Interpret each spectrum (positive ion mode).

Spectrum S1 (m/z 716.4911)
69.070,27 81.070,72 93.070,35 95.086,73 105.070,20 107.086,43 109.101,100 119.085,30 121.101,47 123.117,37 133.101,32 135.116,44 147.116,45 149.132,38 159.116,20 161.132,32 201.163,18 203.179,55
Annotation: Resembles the [M+NH4]+ spectrum of a known compound (CC(CCC(O)C(C)(C)O)C1CCC2(C)C3CCC4C(C)(C(=O)OC5OC(CO)C(O)C(O)C5O)C(O)CC(O)C45CC35CCC12C, m/z 686.4474); the precursor differs by +C2H6. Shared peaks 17, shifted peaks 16. That gives C38H66O11 ([M+NH4]+). The link is tentative. Retention 9.9 min.
Peaks: m/z 69.070 C5H9+; m/z 81.070 C6H9+; m/z 93.070 C7H9+; m/z 95.086 C7H11+; m/z 105.070 C8H9+; m/z 107.086 C8H11+; m/z 109.101 C8H13+; m/z 119.085 C9H11+; m/z 121.101 C9H13+; m/z 123.117 C9H15+; m/z 133.101 C10H13+; m/z 135.116 C10H15+; m/z 147.116 C11H15+; m/z 149.132 C11H17+; m/z 159.116 C12H15+; m/z 161.132 C12H17+; m/z 201.163 C15H21+; m/z 203.179 C15H23+

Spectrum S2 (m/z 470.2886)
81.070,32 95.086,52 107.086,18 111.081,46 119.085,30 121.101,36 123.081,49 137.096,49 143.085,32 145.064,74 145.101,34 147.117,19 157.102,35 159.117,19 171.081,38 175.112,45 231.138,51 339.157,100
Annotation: C28H40NO5+; most likely C28H36O5 as [M+NH4]+. No structure assigned. Retention 10.0 min.
Peaks: m/z 81.070 C6H9+; m/z 95.086 C7H11+; m/z 107.086 C8H11+; m/z 111.081 C7H11O+; m/z 119.085 C9H11+; m/z 121.101 C9H13+; m/z 123.081 C8H11O+; m/z 137.096 C9H13O+; m/z 143.085 C11H11+; m/z 145.064 C10H9O+; m/z 145.101 C11H13+; m/z 147.117 C11H15+; m/z 157.102 C12H13+; m/z 159.117 C12H15+; m/z 171.081 C12H11O+; m/z 175.112 C12H15O+; m/z 231.138 C15H19O2+; m/z 339.157 C21H23O4+ (loss of C7H17NO)

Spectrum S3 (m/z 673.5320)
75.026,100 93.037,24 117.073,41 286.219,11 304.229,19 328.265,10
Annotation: No confident match or formula. Retention 10.6 min.

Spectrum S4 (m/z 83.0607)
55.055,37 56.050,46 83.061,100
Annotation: C4H7N2+; most likely C4H6N2 as [M+H]+. No structure assigned. Retention 9.8 min.
Peaks: m/z 56.050 C3H6N+ (loss of HCN); m/z 83.061 C4H7N2+ (precursor)
Candidates for C4H6N2 [M+H]+, with the chance of each: Fomepizole, Cc1cn[nH]c1 (35%); 4-methylimidazole, Cc1cnc[nH]1 (5%); N-methylpyrazole, Cn1cccn1 (4%); 5-methyl-1H-pyrazole, Cc1ccn[nH]1 (3%); 1-Methylimidazole, Cn1ccnc1 (3%); not listed (50%)

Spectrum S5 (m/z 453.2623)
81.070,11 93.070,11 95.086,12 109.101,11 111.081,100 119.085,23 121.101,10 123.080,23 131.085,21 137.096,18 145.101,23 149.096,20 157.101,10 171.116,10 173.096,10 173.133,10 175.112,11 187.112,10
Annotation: Ion formula C28H37O5+; adduct and structure open. Retention 10.1 min.
Peaks: m/z 81.070 C6H9+; m/z 93.070 C7H9+; m/z 95.086 C7H11+; m/z 109.101 C8H13+; m/z 111.081 C7H11O+; m/z 119.085 C9H11+; m/z 121.101 C9H13+; m/z 123.080 C8H11O+; m/z 131.085 C10H11+; m/z 137.096 C9H13O+; m/z 145.101 C11H13+; m/z 149.096 C10H13O+; m/z 157.101 C12H13+; m/z 171.116 C13H15+; m/z 173.096 C12H13O+; m/z 173.133 C13H17+; m/z 175.112 C12H15O+; m/z 187.112 C13H15O+

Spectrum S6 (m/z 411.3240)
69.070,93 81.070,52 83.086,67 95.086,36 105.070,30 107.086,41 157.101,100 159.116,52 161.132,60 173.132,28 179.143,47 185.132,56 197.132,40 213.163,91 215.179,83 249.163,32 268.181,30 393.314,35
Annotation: Ion formula C28H43O2+; adduct and structure open. Likely class: Steroids and steroid derivatives. Retention 10.6 min.
Peaks: m/z 69.070 C5H9+; m/z 81.070 C6H9+; m/z 83.086 C6H11+; m/z 95.086 C7H11+; m/z 105.070 C8H9+; m/z 107.086 C8H11+; m/z 157.101 C12H13+; m/z 159.116 C12H15+; m/z 161.132 C12H17+; m/z 173.132 C13H17+; m/z 179.143 C12H19O+; m/z 185.132 C14H17+; m/z 197.132 C15H17+; m/z 213.163 C16H21+ (loss of C12H22O2); m/z 215.179 C16H23+ (loss of C12H20O2); m/z 268.181 C19H24O+•; m/z 393.314 C28H41O+ (loss of H2O)

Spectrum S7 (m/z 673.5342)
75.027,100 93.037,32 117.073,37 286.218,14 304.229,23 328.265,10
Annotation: Not annotated. Retention 10.3 min.

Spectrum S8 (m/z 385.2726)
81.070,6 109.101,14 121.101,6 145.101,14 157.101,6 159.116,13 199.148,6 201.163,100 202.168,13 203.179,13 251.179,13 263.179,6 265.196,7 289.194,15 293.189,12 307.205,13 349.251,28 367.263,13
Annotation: Ion formula C25H37O3+; adduct and structure open. Retention 10.1 min.
Peaks: m/z 81.070 C6H9+; m/z 109.101 C8H13+; m/z 121.101 C9H13+; m/z 145.101 C11H13+; m/z 157.101 C12H13+; m/z 159.116 C12H15+; m/z 199.148 C15H19+ (loss of C10H18O3); m/z 201.163 C15H21+ (loss of C10H16O3); m/z 203.179 C15H23+ (loss of C10H14O3); m/z 251.179 C19H23+ (loss of C6H14O3); m/z 265.196 C20H25+ (loss of C5H12O3); m/z 289.194 C22H25+ (loss of C3H12O3); m/z 307.205 C22H27O+ (loss of C3H10O2); m/z 367.263 C25H35O2+ (loss of H2O)

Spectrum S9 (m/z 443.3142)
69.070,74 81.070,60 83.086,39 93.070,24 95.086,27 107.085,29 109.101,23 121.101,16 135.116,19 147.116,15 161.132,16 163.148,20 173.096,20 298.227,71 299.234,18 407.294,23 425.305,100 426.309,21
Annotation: Ion formula C28H43O4+; adduct and structure open. Retention 10.3 min.
Peaks: m/z 69.070 C5H9+; m/z 81.070 C6H9+; m/z 83.086 C6H11+; m/z 93.070 C7H9+; m/z 95.086 C7H11+; m/z 107.085 C8H11+; m/z 109.101 C8H13+; m/z 121.101 C9H13+; m/z 135.116 C10H15+; m/z 147.116 C11H15+; m/z 161.132 C12H17+; m/z 163.148 C12H19+; m/z 173.096 C12H13O+; m/z 407.294 C28H39O2+ (loss of 2 H2O); m/z 425.305 C28H41O3+ (loss of H2O)

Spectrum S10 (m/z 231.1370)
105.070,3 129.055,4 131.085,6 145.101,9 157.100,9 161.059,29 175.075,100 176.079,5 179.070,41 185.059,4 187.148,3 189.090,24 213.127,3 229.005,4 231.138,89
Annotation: Ion formula C15H19O2+; adduct and structure open. Retention 10.4 min.
Peaks: m/z 131.085 C10H11+ (loss of C5H8O2); m/z 145.101 C11H13+ (loss of C4H6O2); m/z 157.100 C12H13+ (loss of C3H6O2); m/z 161.059 C10H9O2+ (loss of C5H10); m/z 175.075 C11H11O2+ (loss of C4H8); m/z 189.090 C12H13O2+ (loss of C3H6); m/z 231.138 C15H19O2+ (precursor)

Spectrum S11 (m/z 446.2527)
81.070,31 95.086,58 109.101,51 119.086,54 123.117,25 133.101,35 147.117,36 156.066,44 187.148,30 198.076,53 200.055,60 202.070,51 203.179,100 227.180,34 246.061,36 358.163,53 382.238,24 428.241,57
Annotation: [M+H]+ of C25H35NO6; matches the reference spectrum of CC=C(C)C1C=CC2CC(C)CC(C)C2C1C(O)=C1C(=O)NC(CC(C)(O)C(=O)O)C1=O. (Lipids and lipid-like molecules > Prenol lipids). Retention 10.7 min.
Peaks: m/z 95.086 C7H11+; m/z 109.101 C8H13+; m/z 119.086 C9H11+; m/z 123.117 C9H15+; m/z 133.101 C10H13+; m/z 147.117 C11H15+; m/z 156.066 C7H10NO3+; m/z 187.148 C14H19+; m/z 198.076 C9H12NO4+; m/z 200.055 C8H10NO5+; m/z 203.179 C15H23+; m/z 227.180 C17H23+; m/z 382.238 C24H32NO3+ (loss of CH2O2 + H2O); m/z 428.241 C25H34NO5+ (loss of H2O)

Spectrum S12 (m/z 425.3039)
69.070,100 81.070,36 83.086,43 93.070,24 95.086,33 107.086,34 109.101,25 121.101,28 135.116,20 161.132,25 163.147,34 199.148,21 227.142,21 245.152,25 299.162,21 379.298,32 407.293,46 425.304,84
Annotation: Ion formula C28H41O3+; adduct and structure open. Likely class: Steroids and steroid derivatives. Retention 10.7 min.
Peaks: m/z 69.070 C5H9+; m/z 81.070 C6H9+; m/z 83.086 C6H11+; m/z 93.070 C7H9+; m/z 95.086 C7H11+; m/z 107.086 C8H11+; m/z 109.101 C8H13+; m/z 121.101 C9H13+; m/z 135.116 C10H15+; m/z 161.132 C12H17+; m/z 163.147 C12H19+; m/z 199.148 C15H19+; m/z 227.142 C16H19O+ (loss of C12H22O2); m/z 245.152 C16H21O2+ (loss of C12H20O); m/z 379.298 C27H39O+ (loss of CH2O2); m/z 407.293 C28H39O2+ (loss of H2O); m/z 425.304 C28H41O3+ (precursor)

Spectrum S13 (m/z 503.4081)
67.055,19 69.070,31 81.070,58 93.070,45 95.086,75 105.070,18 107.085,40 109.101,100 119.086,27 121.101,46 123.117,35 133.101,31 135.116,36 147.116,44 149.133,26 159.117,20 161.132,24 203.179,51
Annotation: Ion formula C32H55O4+; adduct and structure open. Likely class: Prenol lipids. Retention 10.1 min.
Peaks: m/z 67.055 C5H7+; m/z 69.070 C5H9+; m/z 81.070 C6H9+; m/z 93.070 C7H9+; m/z 95.086 C7H11+; m/z 105.070 C8H9+; m/z 107.085 C8H11+; m/z 109.101 C8H13+; m/z 119.086 C9H11+; m/z 121.101 C9H13+; m/z 123.117 C9H15+; m/z 133.101 C10H13+; m/z 135.116 C10H15+; m/z 147.116 C11H15+; m/z 149.133 C11H17+; m/z 159.117 C12H15+; m/z 161.132 C12H17+; m/z 203.179 C15H23+

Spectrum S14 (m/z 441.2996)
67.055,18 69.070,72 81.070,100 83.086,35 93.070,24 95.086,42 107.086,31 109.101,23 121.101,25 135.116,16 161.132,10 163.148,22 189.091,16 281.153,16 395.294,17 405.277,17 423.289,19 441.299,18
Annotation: Ion formula C28H41O4+; adduct and structure open. Retention 10.5 min.
Peaks: m/z 67.055 C5H7+; m/z 69.070 C5H9+; m/z 81.070 C6H9+; m/z 83.086 C6H11+; m/z 93.070 C7H9+; m/z 95.086 C7H11+; m/z 107.086 C8H11+; m/z 109.101 C8H13+; m/z 121.101 C9H13+; m/z 135.116 C10H15+; m/z 161.132 C12H17+; m/z 163.148 C12H19+; m/z 189.091 C12H13O2+; m/z 281.153 C19H21O2+ (loss of C9H20O2); m/z 395.294 C27H39O2+ (loss of CH2O2); m/z 405.277 C28H37O2+ (loss of 2 H2O); m/z 423.289 C28H39O3+ (loss of H2O); m/z 441.299 C28H41O4+ (precursor)

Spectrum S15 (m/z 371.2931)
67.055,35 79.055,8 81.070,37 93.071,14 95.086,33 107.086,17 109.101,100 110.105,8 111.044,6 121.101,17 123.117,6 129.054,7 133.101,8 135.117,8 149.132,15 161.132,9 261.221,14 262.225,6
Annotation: Ion formula C25H39O2+; adduct and structure open. Likely class: Prenol lipids. Retention 10.5 min.
Peaks: m/z 67.055 C5H7+; m/z 79.055 C6H7+; m/z 81.070 C6H9+; m/z 93.071 C7H9+; m/z 95.086 C7H11+; m/z 107.086 C8H11+; m/z 109.101 C8H13+; m/z 111.044 C6H7O2+; m/z 121.101 C9H13+; m/z 123.117 C9H15+; m/z 133.101 C10H13+; m/z 135.117 C10H15+; m/z 149.132 C11H17+; m/z 161.132 C12H17+; m/z 261.221 C18H29O+ (loss of C7H10O)

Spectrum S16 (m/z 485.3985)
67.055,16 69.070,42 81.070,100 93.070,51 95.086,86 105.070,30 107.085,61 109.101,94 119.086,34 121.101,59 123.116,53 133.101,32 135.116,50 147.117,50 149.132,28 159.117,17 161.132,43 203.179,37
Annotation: C32H53O3+; most likely C32H52O3 as [M+H]+. No structure assigned. Likely class: Prenol lipids. Retention 10.1 min.
Peaks: m/z 67.055 C5H7+; m/z 69.070 C5H9+; m/z 81.070 C6H9+; m/z 93.070 C7H9+; m/z 95.086 C7H11+; m/z 105.070 C8H9+; m/z 107.085 C8H11+; m/z 109.101 C8H13+; m/z 119.086 C9H11+; m/z 121.101 C9H13+; m/z 123.116 C9H15+; m/z 133.101 C10H13+; m/z 135.116 C10H15+; m/z 147.117 C11H15+; m/z 149.132 C11H17+; m/z 159.117 C12H15+; m/z 161.132 C12H17+; m/z 203.179 C15H23+
Candidates for C32H52O3 [M+H]+, with the chance of each: CC(=O)OC1CCC2(C)C(CCC3(C)C2CCC2C4C5OCC4(CCC5(C)C)CCC23C)C1(C)C (7%); CC(=O)OC1CCC2(C)C3=C(CCC2C1(C)C)C1(C)CCC(C(C)CCC(=O)C(C)C)C1(C)CC3 (6%); CC(=O)OC1CCC23CC24CCC2(C)C(C(C)CCC(=O)C(C)C)CCC2(C)C4CCC3C1(C)C (3%); CC(=O)OC1CC(C)(C)C2CCC3(C)C(CCC4C5C6OCC5(CCC6(C)C)CCC43C)C2(C)C1 (3%); not listed (81%)

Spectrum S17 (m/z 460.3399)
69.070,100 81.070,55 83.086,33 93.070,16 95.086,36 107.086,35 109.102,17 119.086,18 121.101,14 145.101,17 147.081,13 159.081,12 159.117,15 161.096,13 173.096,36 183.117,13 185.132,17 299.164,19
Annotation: C28H46NO4+; most likely C28H42O4 as [M+NH4]+. No structure assigned. Retention 10.6 min.
Peaks: m/z 69.070 C5H9+; m/z 81.070 C6H9+; m/z 83.086 C6H11+; m/z 93.070 C7H9+; m/z 95.086 C7H11+; m/z 107.086 C8H11+; m/z 109.102 C8H13+; m/z 119.086 C9H11+; m/z 121.101 C9H13+; m/z 145.101 C11H13+; m/z 147.081 C10H11O+; m/z 159.081 C11H11O+; m/z 159.117 C12H15+; m/z 161.096 C11H13O+; m/z 173.096 C12H13O+; m/z 183.117 C14H15+; m/z 185.132 C14H17+

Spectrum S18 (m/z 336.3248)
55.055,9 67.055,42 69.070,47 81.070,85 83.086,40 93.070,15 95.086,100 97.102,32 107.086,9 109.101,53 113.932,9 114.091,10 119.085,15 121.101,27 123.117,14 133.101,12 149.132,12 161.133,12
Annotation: Ion formula C22H42NO+; adduct and structure open. Retention 10.8 min.
Peaks: m/z 55.055 C4H7+; m/z 67.055 C5H7+; m/z 69.070 C5H9+; m/z 81.070 C6H9+; m/z 83.086 C6H11+; m/z 93.070 C7H9+; m/z 95.086 C7H11+; m/z 97.102 C7H13+; m/z 107.086 C8H11+; m/z 109.101 C8H13+; m/z 114.091 C6H12NO+; m/z 119.085 C9H11+; m/z 121.101 C9H13+; m/z 123.117 C9H15+; m/z 133.101 C10H13+; m/z 149.132 C11H17+ (loss of C11H25NO); m/z 161.133 C12H17+ (loss of C10H25NO)

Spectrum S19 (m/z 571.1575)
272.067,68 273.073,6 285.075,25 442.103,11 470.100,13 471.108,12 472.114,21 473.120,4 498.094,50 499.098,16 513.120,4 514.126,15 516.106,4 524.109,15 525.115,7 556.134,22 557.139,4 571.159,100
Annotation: C32H27O10+; most likely C32H26O10 as [M+H]+. No structure assigned. Likely class: Naphthopyrans. Retention 9.8 min.
Peaks: m/z 272.067 C15H12O5+•; m/z 285.075 C16H13O5+; m/z 442.103 C26H18O7+•; m/z 470.100 C27H18O8+•; m/z 471.108 C27H19O8+ (loss of C5H8O2); m/z 472.114 C27H20O8+•; m/z 498.094 C28H18O9+•; m/z 514.126 C29H22O9+•; m/z 524.109 C30H20O9+•; m/z 556.134 C31H24O10+•; m/z 571.159 C32H27O10+ (precursor)
Candidates for C32H26O10 [M+H]+, with the chance of each: Aurasperone A, COc1cc(OC)c2c(O)c3c(=O)cc(C)oc3c(-c3c(OC)cc4cc5oc(C)cc(=O)c5c(O)c4c3OC)c2c1 (10%); Rubasperone C, COc1cc(OC)c2c(c1)c(-c1c(OC)cc(OC)c3c(O)c4c(=O)cc(C)oc4cc13)c(O)c1c(=O)cc(C)oc12 (4%); Nigerone, COc1cc(OC)c2c(O)c3c(=O)cc(C)oc3c(-c3c4cc(OC)cc(OC)c4c(O)c4c(=O)cc(C)oc34)c2c1 (4%); COc1cc(OC)c2c(O)c3c(=O)cc(C)oc3cc2c1-c1c(OC)cc(OC)c2c(O)c3c(=O)cc(C)oc3cc12 (3%); not listed (79%)

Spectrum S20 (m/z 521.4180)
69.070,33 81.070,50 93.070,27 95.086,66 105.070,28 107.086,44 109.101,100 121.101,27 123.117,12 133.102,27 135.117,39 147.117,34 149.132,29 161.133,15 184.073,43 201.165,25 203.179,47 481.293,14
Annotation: Ion C32H57O5+; neutral C32H56O5, RDBE 5; structure open. Retention 9.9 min.
Peaks: m/z 69.070 C5H9+; m/z 81.070 C6H9+; m/z 93.070 C7H9+; m/z 95.086 C7H11+; m/z 105.070 C8H9+; m/z 107.086 C8H11+; m/z 109.101 C8H13+; m/z 121.101 C9H13+; m/z 123.117 C9H15+; m/z 133.102 C10H13+; m/z 135.117 C10H15+; m/z 147.117 C11H15+; m/z 149.132 C11H17+; m/z 161.133 C12H17+; m/z 184.073 C9H12O4+•; m/z 203.179 C15H23+

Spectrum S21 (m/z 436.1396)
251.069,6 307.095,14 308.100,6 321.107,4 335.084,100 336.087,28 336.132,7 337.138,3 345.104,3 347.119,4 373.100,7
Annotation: No annotation. Retention 9.7 min.

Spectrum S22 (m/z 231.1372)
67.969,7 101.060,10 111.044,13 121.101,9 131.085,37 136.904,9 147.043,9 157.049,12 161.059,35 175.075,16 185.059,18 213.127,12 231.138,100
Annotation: Ion formula C15H19O2+; adduct and structure open. Retention 9.8 min.
Peaks: m/z 101.060 C5H9O2+ (loss of C10H10); m/z 111.044 C6H7O2+ (loss of C9H12); m/z 121.101 C9H13+ (loss of C6H6O2); m/z 131.085 C10H11+ (loss of C5H8O2); m/z 147.043 C9H7O2+ (loss of C6H12); m/z 161.059 C10H9O2+ (loss of C5H10); m/z 175.075 C11H11O2+ (loss of C4H8); m/z 213.127 C15H17O+ (loss of H2O); m/z 231.138 C15H19O2+ (precursor)

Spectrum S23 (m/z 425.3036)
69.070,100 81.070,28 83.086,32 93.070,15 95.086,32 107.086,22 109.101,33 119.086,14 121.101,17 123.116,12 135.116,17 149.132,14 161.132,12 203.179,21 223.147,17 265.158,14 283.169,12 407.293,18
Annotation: Ion formula C28H41O3+; adduct and structure open. Retention 10.0 min.
Peaks: m/z 69.070 C5H9+; m/z 81.070 C6H9+; m/z 83.086 C6H11+; m/z 93.070 C7H9+; m/z 95.086 C7H11+; m/z 107.086 C8H11+; m/z 109.101 C8H13+; m/z 119.086 C9H11+; m/z 121.101 C9H13+; m/z 123.116 C9H15+; m/z 135.116 C10H15+; m/z 149.132 C11H17+; m/z 161.132 C12H17+; m/z 203.179 C15H23+; m/z 223.147 C17H19+; m/z 265.158 C19H21O+ (loss of C9H20O2); m/z 283.169 C19H23O2+ (loss of C9H18O); m/z 407.293 C28H39O2+ (loss of H2O)

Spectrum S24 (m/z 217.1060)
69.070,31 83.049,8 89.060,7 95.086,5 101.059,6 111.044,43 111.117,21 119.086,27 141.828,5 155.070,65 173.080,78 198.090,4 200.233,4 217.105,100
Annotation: Not annotated. Retention 9.9 min.

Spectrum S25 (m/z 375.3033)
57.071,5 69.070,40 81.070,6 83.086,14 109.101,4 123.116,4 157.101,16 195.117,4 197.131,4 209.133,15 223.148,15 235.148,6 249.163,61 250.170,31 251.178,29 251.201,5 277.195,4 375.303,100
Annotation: Ion formula C28H39+; adduct and structure open. Retention 10.4 min.
Peaks: m/z 57.071 C4H9+; m/z 69.070 C5H9+; m/z 81.070 C6H9+; m/z 83.086 C6H11+; m/z 109.101 C8H13+; m/z 123.116 C9H15+; m/z 157.101 C12H13+; m/z 195.117 C15H15+ (loss of C13H24); m/z 197.131 C15H17+ (loss of C13H22); m/z 209.133 C16H17+ (loss of C12H22); m/z 223.148 C17H19+ (loss of C11H20); m/z 235.148 C18H19+ (loss of C10H20); m/z 249.163 C19H21+ (loss of C9H18); m/z 251.178 C19H23+ (loss of C9H16); m/z 277.195 C21H25+ (loss of C7H14); m/z 375.303 C28H39+ (precursor)

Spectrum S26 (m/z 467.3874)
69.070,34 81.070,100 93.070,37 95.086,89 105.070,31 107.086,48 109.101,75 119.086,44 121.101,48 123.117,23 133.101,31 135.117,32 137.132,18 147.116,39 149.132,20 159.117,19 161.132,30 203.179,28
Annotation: Ion formula C32H51O2+; adduct and structure open. Likely class: Prenol lipids. Retention 10.0 min.
Peaks: m/z 69.070 C5H9+; m/z 81.070 C6H9+; m/z 93.070 C7H9+; m/z 95.086 C7H11+; m/z 105.070 C8H9+; m/z 107.086 C8H11+; m/z 109.101 C8H13+; m/z 119.086 C9H11+; m/z 121.101 C9H13+; m/z 123.117 C9H15+; m/z 133.101 C10H13+; m/z 135.117 C10H15+; m/z 137.132 C10H17+; m/z 147.116 C11H15+; m/z 149.132 C11H17+; m/z 159.117 C12H15+; m/z 161.132 C12H17+; m/z 203.179 C15H23+

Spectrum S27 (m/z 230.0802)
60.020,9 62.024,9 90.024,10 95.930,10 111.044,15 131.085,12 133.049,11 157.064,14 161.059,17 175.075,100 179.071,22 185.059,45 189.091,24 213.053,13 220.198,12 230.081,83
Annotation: Ion formula probably C13H12NO3+. Retention 10.4 min.
Peaks: m/z 62.024 CH4NO2+ (loss of C12H8O); m/z 111.044 C6H7O2+ (loss of C7H5NO); m/z 131.085 C10H11+ (loss of C3HNO3); m/z 157.064 C11H9O+ (loss of C2H3NO2); m/z 161.059 C10H9O2+ (loss of C3H3NO); m/z 175.075 C11H11O2+ (loss of C2HNO); m/z 185.059 C12H9O2+ (loss of CH3NO); m/z 230.081 C13H12NO3+ (precursor)

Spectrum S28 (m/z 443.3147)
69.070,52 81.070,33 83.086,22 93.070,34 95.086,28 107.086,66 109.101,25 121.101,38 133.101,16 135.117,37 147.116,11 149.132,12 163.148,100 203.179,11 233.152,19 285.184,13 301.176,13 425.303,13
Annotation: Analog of Ergosterol peroxide (CC(C)C(C)C=CC(C)C1CCC2C1(C)CCC1C23C=CC2(CC(O)CCC12C)OO3); mass difference +13.9793, +O -H2. (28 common, 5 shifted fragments) Likely C28H42O4, observed as [M+H]+. The link is tentative. Retention 10.7 min.
Peaks: m/z 69.070 C5H9+; m/z 81.070 C6H9+; m/z 83.086 C6H11+; m/z 93.070 C7H9+; m/z 95.086 C7H11+; m/z 107.086 C8H11+; m/z 109.101 C8H13+; m/z 121.101 C9H13+; m/z 133.101 C10H13+; m/z 135.117 C10H15+; m/z 147.116 C11H15+; m/z 149.132 C11H17+; m/z 163.148 C12H19+; m/z 425.303 C28H41O3+ (loss of H2O)

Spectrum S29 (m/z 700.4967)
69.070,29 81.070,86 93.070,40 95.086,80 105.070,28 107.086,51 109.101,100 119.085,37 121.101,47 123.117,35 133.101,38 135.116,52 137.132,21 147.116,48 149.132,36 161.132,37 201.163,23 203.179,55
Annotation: C38H70NO10+; most likely C38H66O10 as [M+NH4]+. No structure assigned. Likely class: Prenol lipids. Retention 10.1 min.
Peaks: m/z 69.070 C5H9+; m/z 81.070 C6H9+; m/z 93.070 C7H9+; m/z 95.086 C7H11+; m/z 105.070 C8H9+; m/z 107.086 C8H11+; m/z 109.101 C8H13+; m/z 119.085 C9H11+; m/z 121.101 C9H13+; m/z 123.117 C9H15+; m/z 133.101 C10H13+; m/z 135.116 C10H15+; m/z 137.132 C10H17+; m/z 147.116 C11H15+; m/z 149.132 C11H17+; m/z 161.132 C12H17+; m/z 201.163 C15H21+; m/z 203.179 C15H23+

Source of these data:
Listed for the study as a whole: Bacteria, Fungi
MS platform: Q Exactive Plus
Setting: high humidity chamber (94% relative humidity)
Material: building material coupon swab
Project: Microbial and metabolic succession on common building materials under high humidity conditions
